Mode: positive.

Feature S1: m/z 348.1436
170.060:4
188.070:5 = C11H10NO2+
198.054:22 = C12H8NO2+
215.057:17 = C12H9NO3+•
216.065:23 = C12H10NO3+
216.100:8
244.096:52 = C14H14NO3+
262.107:23 = C14H16NO4+ (loss of C4H6O2)
272.091:7 = C15H14NO4+ (loss of C3H8O2)
290.101:100 = C15H16NO5+ (loss of C3H6O)
330.133:12 = C18H20NO5+ (loss of H2O)
348.143:24 = C18H22NO6+ precursor
Best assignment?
C18H22NO6+; most likely C18H21NO6 as [M+H]+. No structure assigned. tR 163 s.

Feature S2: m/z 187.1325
79.054:5 = C6H7+
81.070:25 = C6H9+
83.049:4
85.065:86 = C5H9O+
91.054:26 = C7H7+ (loss of C3H12O3)
93.070:11 = C7H9+ (loss of C3H10O3)
95.085:3
105.070:25 = C8H9+ (loss of C2H10O3)
107.085:29 = C8H11+ (loss of C2H8O3)
109.065:4 = C7H9O+ (loss of C3H10O2)
109.101:50 = C8H13+ (loss of C2H6O3)
123.117:10 = C9H15+ (loss of CH2O2 + H2O)
131.085:13
133.101:100 = C10H13+ (loss of 3 H2O)
145.101:4
151.111:55 = C10H15O+ (loss of 2 H2O)
169.122:23 = C10H17O2+ (loss of H2O)
187.132:4 = C10H19O3+ precursor
What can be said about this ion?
Ion formula C10H19O3+; adduct and structure open. tR 146 s.

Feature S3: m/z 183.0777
98.984:100 = H4O4P+ (loss of C6H12)
127.015:39 = C2H8O4P+ (loss of C4H8)
155.046:14 = C4H12O4P+ (loss of C2H4)
Identity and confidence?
Triethyl phosphate, CCOP(=O)(OCC)OCC; C6H15O4P, [M+H]+. No standard was run. tR 155 s.
Structure candidates for C6H15O4P [M+H]+, most likely first: Triethyl phosphate, CCOP(=O)(OCC)OCC, p=98%; other, p=2%

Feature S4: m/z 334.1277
198.054:26 = C12H8NO2+
202.086:13 = C12H12NO2+
215.057:17 = C12H9NO3+•
230.081:48 = C13H12NO3+
248.091:34 = C13H14NO4+ (loss of C4H6O2)
276.086:100 = C14H14NO5+ (loss of C3H6O)
316.117:12 = C17H18NO5+ (loss of H2O)
334.128:20 = C17H20NO6+ precursor
What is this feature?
C17H20NO6+; most likely C17H19NO6 as [M+H]+. No structure assigned. tR 147 s.

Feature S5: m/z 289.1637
81.070:21 = C6H9+
93.070:31 = C7H9+
95.085:34 = C7H11+
97.065:20 = C6H9O+
99.044:16 = C5H7O2+
105.070:16 = C8H9+
107.085:25 = C8H11+
109.065:22 = C7H9O+
111.080:16 = C7H11O+
119.085:14 = C9H11+
121.065:72 = C8H9O+
133.101:18 = C10H13+
139.075:23 = C8H11O2+
147.117:45 = C11H15+
157.101:14 = C12H13+
159.065:16 = C7H11O4+
165.127:20 = C11H17O+
169.122:27 = C10H17O2+
171.116:18 = C13H15+
175.111:38 = C12H15O+
189.127:30 = C13H17O+
193.122:45 = C12H17O2+ (loss of C2H8O4)
199.111:38 = C14H15O+ (loss of H10O5)
207.138:19 = C13H19O2+ (loss of CH6O4)
211.133:34 = C12H19O3+ (loss of C2H6O3)
217.122:100 = C14H17O2+ (loss of H8O4)
235.132:69 = C14H19O3+ (loss of 3 H2O)
253.143:39 = C14H21O4+ (loss of 2 H2O)
What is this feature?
C14H25O6+; most likely C14H24O6 as [M+H]+. No structure assigned. tR 152 s.
Structure candidates for C14H24O6 [M+H]+, most likely first: 3,10-dihydroxy-4,9-dimethyldodec-6-enedioic acid, CC(CC=CCC(C)C(O)CC(=O)O)C(O)CC(=O)O, p=30%; other, p=70%

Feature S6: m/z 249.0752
93.070:1
95.085:1
105.070:2 = C8H9+
107.085:2
119.085:2 = C9H11+
133.101:1
143.049:2 = C10H7O+
143.085:2 = C11H11+
145.028:2 = C9H5O2+
145.101:2
147.044:1 = C9H7O2+
147.116:1
157.101:1
161.059:7 = C10H9O2+ (loss of C3H4O3)
163.039:2 = C9H7O3+ (loss of C4H6O2)
175.075:10 = C11H11O2+ (loss of C2H2O3)
177.054:4 = C10H9O3+ (loss of C3H4O2)
181.047:2
185.132:2
189.054:3 = C11H9O3+ (loss of C2H4O2)
203.070:35 = C12H11O3+ (loss of CH2O2)
203.143:2
206.057:2
213.127:2
217.050:2 = C12H9O4+ (loss of CH4O)
231.135:2
234.052:10 = C12H10O5+•
249.075:100 = C13H13O5+ precursor
What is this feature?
C13H13O5+; most likely C13H12O5 as [M+H]+. No structure assigned. tR 163 s.

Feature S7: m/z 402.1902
105.070:6 = C8H9+
134.060:3
137.023:13 = C7H5O3+
137.059:10 = C8H9O2+
146.060:18 = C9H8NO+
147.044:17 = C9H7O2+
151.075:3
162.055:72 = C9H8NO2+
163.063:8
165.054:75 = C9H9O3+
165.091:62 = C10H13O2+
172.075:5 = C11H10NO+
190.086:20 = C11H12NO2+
191.094:100 = C11H13NO2+•
192.101:12 = C11H14NO2+
193.086:3
208.096:19 = C11H14NO3+
209.104:35 = C11H15NO3+•
218.117:25 = C13H16NO2+
220.133:5 = C13H18NO2+
236.127:7 = C13H18NO3+
338.138:8 = C20H20NO4+ (loss of C2H8O2)
356.185:10 = C21H26NO4+ (loss of CH2O2)
384.181:20 = C22H26NO5+ (loss of H2O)
402.190:64 = C22H28NO6+ precursor
What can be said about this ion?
C22H28NO6+; most likely C22H27NO6 as [M+H]+. No structure assigned. Likely class: Organooxygen compounds. tR 161 s.

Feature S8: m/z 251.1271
79.054:28 = C6H7+
81.070:28 = C6H9+
91.054:21 = C7H7+
93.070:63 = C7H9+
97.028:29 = C5H5O2+
105.070:63 = C8H9+
107.085:57 = C8H11+
109.101:22 = C8H13+
119.085:31 = C9H11+
121.065:47 = C8H9O+
131.049:21 = C9H7O+
131.085:42 = C10H11+
135.080:48 = C9H11O+
145.101:100 = C11H13+
147.117:26 = C11H15+
159.080:25 = C11H11O+ (loss of C3H8O3)
159.117:58 = C12H15+ (loss of C2H4O4)
163.111:21 = C11H15O+ (loss of C3H4O3)
173.096:46 = C12H13O+ (loss of C2H6O3)
175.111:24 = C12H15O+ (loss of C2H4O3)
187.111:65 = C13H15O+ (loss of CH2O2 + H2O)
187.148:23
197.096:22 = C14H13O+ (loss of 3 H2O)
215.107:72 = C14H15O2+ (loss of 2 H2O)
215.142:29
233.117:34 = C14H17O3+ (loss of H2O)
233.153:26
251.126:31 = C14H19O4+ precursor
Identity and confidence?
Ion formula C14H19O4+; adduct and structure open. tR 160 s.

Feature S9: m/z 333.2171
81.070:3
93.070:3
105.070:3
107.085:3
109.101:3
121.101:4
132.081:8 = C9H10N+
147.091:4 = C9H11N2+
149.107:23 = C9H13N2+
287.139:3
287.211:18 = C18H27N2O+ (loss of CH2O2)
315.206:100 = C19H27N2O2+ (loss of H2O)
333.217:66 = C19H29N2O3+ precursor
What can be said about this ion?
Best ion formula, uncertain: C19H29N2O3+. tR 156 s.

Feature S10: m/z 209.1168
81.070:35 = C6H9+
83.049:49 = C5H7O+
83.085:46 = C6H11+
93.070:74 = C7H9+
95.049:48 = C6H7O+
95.085:25 = C7H11+
99.044:45 = C5H7O2+
105.070:40 = C8H9+
107.085:96 = C8H11+
109.065:32 = C7H9O+
109.101:42 = C8H13+
111.080:22 = C7H11O+ (loss of C5H6O2)
121.065:24 = C8H9O+ (loss of C4H8O2)
121.101:83 = C9H13+ (loss of C3H4O3)
131.085:25 = C10H11+ (loss of C2H6O3)
133.101:99 = C10H13+ (loss of C2H4O3)
135.080:22 = C9H11O+ (loss of C3H6O2)
135.116:25 = C10H15+ (loss of C2H2O3)
145.101:32 = C11H13+ (loss of CH2O2 + H2O)
149.096:26 = C10H13O+ (loss of C2H4O2)
149.132:31
151.112:100 = C10H15O+ (loss of C2H2O2)
153.091:42 = C9H13O2+ (loss of C3H4O)
163.111:45 = C11H15O+ (loss of CH2O2)
163.148:26
167.143:87
173.132:37
191.143:45
Annotation?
Ion formula C12H17O3+; adduct and structure open. tR 158 s.

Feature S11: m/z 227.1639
81.070:14 = C6H9+
85.065:15 = C5H9O+
93.070:20 = C7H9+
95.049:12 = C6H7O+
95.085:20 = C7H11+
99.044:28 = C5H7O2+
99.080:19 = C6H11O+
107.085:25 = C8H11+
109.101:100 = C8H13+
111.044:16 = C6H7O2+
121.101:20 = C9H13+
123.080:64 = C8H11O+
123.117:16 = C9H15+
125.060:17 = C7H9O2+
125.096:51 = C8H13O+
127.112:30 = C8H15O+
133.101:27 = C10H13+ (loss of C3H10O3)
135.080:12
149.132:21 = C11H17+ (loss of C2H6O3)
151.039:30
151.112:65 = C10H15O+ (loss of C3H8O2)
153.091:12 = C9H13O2+ (loss of C4H10O)
169.049:18
169.122:12 = C10H17O2+ (loss of C3H6O)
173.132:22 = C13H17+ (loss of 3 H2O)
191.143:26 = C13H19O+ (loss of 2 H2O)
209.153:52 = C13H21O2+ (loss of H2O)
227.163:12 = C13H23O3+ precursor
Which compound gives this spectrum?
C13H23O3+; most likely C13H22O3 as [M+H]+. No structure assigned. tR 144 s.
Structure candidates for C13H22O3 [M+H]+, most likely first: 6,6-dimethyl-2,5,10-undecanetrione, CC(=O)CCCC(C)(C)C(=O)CCC(C)=O, p=19%; other, p=81%

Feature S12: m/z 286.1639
79.054:8 = C6H7+
93.070:18 = C7H9+
97.028:15 = C5H5O2+
105.070:21 = C8H9+
107.085:24 = C8H11+
109.101:18 = C8H13+
116.070:9
121.065:25 = C8H9O+
131.085:7 = C10H11+
133.064:7 = C9H9O+
135.080:33 = C9H11O+
145.101:34 = C11H13+
159.117:26 = C12H15+
161.132:8 = C12H17+
163.111:15 = C11H15O+
169.101:8 = C13H13+
173.096:19 = C12H13O+
177.127:12 = C12H17O+
187.111:49 = C13H15O+ (loss of CH9NO4)
191.106:16 = C12H15O2+ (loss of C2H9NO3)
197.096:17 = C14H13O+ (loss of H11NO4)
205.122:20 = C13H17O2+ (loss of CH7NO3)
209.117:33 = C12H17O3+ (loss of C2H7NO2)
215.106:83 = C14H15O2+ (loss of H9NO3)
233.117:55 = C14H17O3+ (loss of 2 H2O + NH3)
240.159:8 = C13H22NO3+ (loss of CH2O2)
251.127:100 = C14H19O4+ (loss of H2O + NH3)
269.138:8 = C14H21O5+ (loss of NH3)
Identity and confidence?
Ion formula C14H24NO5+; adduct and structure open. tR 158 s.

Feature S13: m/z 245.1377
79.054:6 = C6H7+
81.070:8 = C6H9+
85.065:7 = C5H9O+
93.070:13 = C7H9+
95.085:12 = C7H11+
97.065:11 = C6H9O+
99.044:7 = C5H7O2+
105.070:11 = C8H9+
107.085:41 = C8H11+
109.065:6 = C7H9O+
113.059:5 = C6H9O2+
121.065:7 = C8H9O+
121.101:24 = C9H13+
123.080:8 = C8H11O+
134.096:7
135.116:14 = C10H15+
139.111:9 = C9H15O+
145.101:15 = C11H13+
149.096:7 = C10H13O+ (loss of C2H8O4)
151.075:11 = C9H11O2+ (loss of C3H10O3)
163.111:40 = C11H15O+ (loss of CH6O4)
167.106:18 = C10H15O2+ (loss of C2H6O3)
169.086:100 = C9H13O3+ (loss of C3H8O2)
181.122:16 = C11H17O2+ (loss of CH2O2 + H2O)
191.106:10 = C12H15O2+ (loss of 3 H2O)
209.117:6 = C12H17O3+ (loss of 2 H2O)
227.127:16 = C12H19O4+ (loss of H2O)
245.138:10 = C12H21O5+ precursor
Best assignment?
C12H21O5+; most likely C12H20O5 as [M+H]+. No structure assigned. tR 157 s.

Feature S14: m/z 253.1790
81.070:55 = C6H9+
93.070:44 = C7H9+
95.049:41 = C6H7O+
95.085:42 = C7H11+
105.070:31 = C8H9+
107.085:55 = C8H11+
109.101:32 = C8H13+
111.080:25 = C7H11O+
119.085:44 = C9H11+
121.101:39 = C9H13+
125.096:21 = C8H13O+
133.101:45 = C10H13+
135.116:28 = C10H15+
147.117:34 = C11H15+
149.096:22 = C10H13O+
149.132:35 = C11H17+
151.111:36 = C10H15O+
159.117:21 = C12H15+ (loss of C3H10O3)
161.096:29
161.132:31 = C12H17+ (loss of C3H8O3)
175.111:20 = C12H15O+ (loss of C3H10O2)
177.127:48 = C12H17O+ (loss of C3H8O2)
189.163:54 = C14H21+ (loss of CH2O2 + H2O)
193.158:48 = C13H21O+ (loss of C2H4O2)
217.158:33 = C15H21O+ (loss of 2 H2O)
218.081:27
235.169:100 = C15H23O2+ (loss of H2O)
253.179:59 = C15H25O3+ precursor
What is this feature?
Ion formula C15H25O3+; adduct and structure open. tR 162 s.

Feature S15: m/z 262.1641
81.070:3
85.065:3
93.070:4 = C7H9+
95.085:5 = C7H11+
97.065:6 = C6H9O+
99.044:4 = C5H7O2+
105.070:7 = C8H9+
107.085:26 = C8H11+
113.059:4
121.064:4
121.101:9 = C9H13+
123.080:4
135.116:7 = C10H15+
145.101:6 = C11H13+
149.096:4
151.075:7 = C9H11O2+
163.111:29 = C11H15O+ (loss of CH9NO4)
167.106:16 = C10H15O2+ (loss of C2H9NO3)
169.085:100 = C9H13O3+ (loss of C3H11NO2)
181.122:19 = C11H17O2+ (loss of CH7NO3)
185.117:5 = C10H17O3+ (loss of C2H7NO2)
191.106:11 = C12H15O2+ (loss of H9NO3)
209.117:10 = C12H17O3+ (loss of 2 H2O + NH3)
227.127:40 = C12H19O4+ (loss of H2O + NH3)
245.138:5 = C12H21O5+ (loss of NH3)
Best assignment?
C12H24NO5+; most likely C12H20O5 as [M+NH4]+. No structure assigned. tR 156 s.

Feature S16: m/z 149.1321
79.054:11 = C6H7+ (loss of C5H10)
80.050:9
81.070:6 = C6H9+ (loss of C5H8)
91.054:18 = C7H7+ (loss of C4H10)
93.070:100 = C7H9+ (loss of C4H8)
105.070:10 = C8H9+ (loss of C3H8)
106.065:7
107.085:94 = C8H11+ (loss of C3H6)
108.044:7
117.057:6
121.065:5
121.101:56 = C9H13+ (loss of C2H4)
126.055:13
130.065:28
131.085:5
132.080:52
149.132:47 = C11H17+ precursor
Identity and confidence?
Ion formula C11H17+; adduct and structure open. May be an in-source fragment of S11. tR 143 s.

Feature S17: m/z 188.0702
81.034:11 = C5H5O+
84.044:3
94.029:5 = C5H4NO+ (loss of C6H6O)
95.049:100 = C6H7O+ (loss of C5H3NO)
115.054:6 = C9H7+ (loss of C2H3NO2)
117.057:6
118.065:7 = C8H8N+ (loss of C3H2O2)
132.080:8 = C9H10N+ (loss of C2O2)
142.065:7 = C10H8N+ (loss of CH2O2)
146.060:31 = C9H8NO+ (loss of C2H2O)
159.068:4
160.075:34 = C10H10NO+ (loss of CO)
170.060:19 = C11H8NO+ (loss of H2O)
170.117:6
188.070:18 = C11H10NO2+ precursor
What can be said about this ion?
Ion formula C11H10NO2+; adduct and structure open. tR 153 s.

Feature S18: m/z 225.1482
81.070:9 = C6H9+
83.049:4 = C5H7O+
83.085:5 = C6H11+
85.028:100 = C4H5O2+
95.085:8 = C7H11+
97.065:8 = C6H9O+
99.044:50 = C5H7O2+
105.070:6 = C8H9+
107.085:28 = C8H11+
109.065:17 = C7H9O+
109.101:6 = C8H13+
119.085:5 = C9H11+
121.101:18 = C9H13+
123.080:15 = C8H11O+
123.117:65 = C9H15+
125.096:11 = C8H13O+
137.096:5 = C9H13O+ (loss of C4H8O2)
139.111:7 = C9H15O+ (loss of C4H6O2)
147.117:7 = C11H15+ (loss of C2H6O3)
149.096:17 = C10H13O+ (loss of C3H8O2)
151.075:14 = C9H11O2+ (loss of C4H10O)
161.132:5 = C12H17+ (loss of CH2O2 + H2O)
165.127:11 = C11H17O+ (loss of C2H4O2)
167.106:22 = C10H15O2+ (loss of C3H6O)
183.138:22 = C11H19O2+ (loss of C2H2O)
189.127:8 = C13H17O+ (loss of 2 H2O)
207.138:82 = C13H19O2+ (loss of H2O)
225.148:28 = C13H21O3+ precursor
Identity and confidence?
Ion formula C13H21O3+; adduct and structure open. tR 151 s.

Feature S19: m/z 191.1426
81.070:3
105.070:4
107.085:13 = C8H11+ (loss of C5H8O)
109.101:5 = C8H13+ (loss of C5H6O)
121.101:9 = C9H13+ (loss of C4H6O)
131.085:4
133.101:100 = C10H13+ (loss of C3H6O)
135.080:3
137.096:19 = C9H13O+ (loss of C4H6)
149.132:13 = C11H17+ (loss of C2H2O)
173.132:9 = C13H17+ (loss of H2O)
191.142:13 = C13H19O+ precursor
What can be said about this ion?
Ion formula C13H19O+; adduct and structure open. tR 145 s.

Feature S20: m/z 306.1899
81.070:15 = C6H9+
93.070:21 = C7H9+
95.085:25 = C7H11+
97.065:15 = C6H9O+
99.044:13 = C5H7O2+
107.085:13 = C8H11+
109.064:20 = C7H9O+
111.080:12 = C7H11O+
121.064:67 = C8H9O+
125.059:12 = C7H9O2+
133.101:12 = C10H13+
139.075:22 = C8H11O2+
147.116:37 = C11H15+
157.101:11 = C12H13+
159.065:14 = C7H11O4+
161.132:12 = C12H17+
165.127:17 = C11H17O+
169.122:23 = C10H17O2+
171.116:15 = C13H15+
175.111:32 = C12H15O+
189.127:29 = C13H17O+
193.122:40 = C12H17O2+
199.111:36
207.137:17 = C13H19O2+ (loss of CH9NO4)
211.132:32 = C12H19O3+ (loss of C2H9NO3)
217.122:100 = C14H17O2+ (loss of H11NO4)
235.132:70 = C14H19O3+ (loss of H9NO3)
253.143:45 = C14H21O4+ (loss of 2 H2O + NH3)
What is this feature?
C14H28NO6+; most likely C14H24O6 as [M+NH4]+. No structure assigned. tR 150 s.
Structure candidates for C14H24O6 [M+NH4]+, most likely first: 3,10-dihydroxy-4,9-dimethyldodec-6-enedioic acid, CC(CC=CCC(C)C(O)CC(=O)O)C(O)CC(=O)O, p=29%; other, p=71%

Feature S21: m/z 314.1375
93.070:4 = C7H9+
117.033:4 = C8H5O+
121.065:38 = C8H9O+
145.028:37 = C9H5O2+
177.054:100 = C10H9O3+ feruloyl acylium
314.137:18 = C18H20NO4+ precursor
What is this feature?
Neutral formula C18H19NO4 ([M+H]+); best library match feruloyltyramine, SMILES COc1cc(C=CC(=O)NCCc2ccc(O)cc2)ccc1O. tR 164 s.

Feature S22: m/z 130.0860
84.044:35 = C4H6NO+ (loss of C2H6O)
84.081:17 = C5H10N+ (loss of CH2O2)
85.028:100 = C4H5O2+ (loss of C2H7N)
87.004:25
112.075:9 = C6H10NO+ (loss of H2O)
113.963:9
130.086:97 = C6H12NO2+ precursor
What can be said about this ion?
Ion formula C6H12NO2+; adduct and structure open. tR 158 s.

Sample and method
MS platform: Q Exactive
Method: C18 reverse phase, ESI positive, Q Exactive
Material: tobacco stain extract
Extract: methanol-water (1:1)
Run type: standard
Data set: phase2 1000 teeth
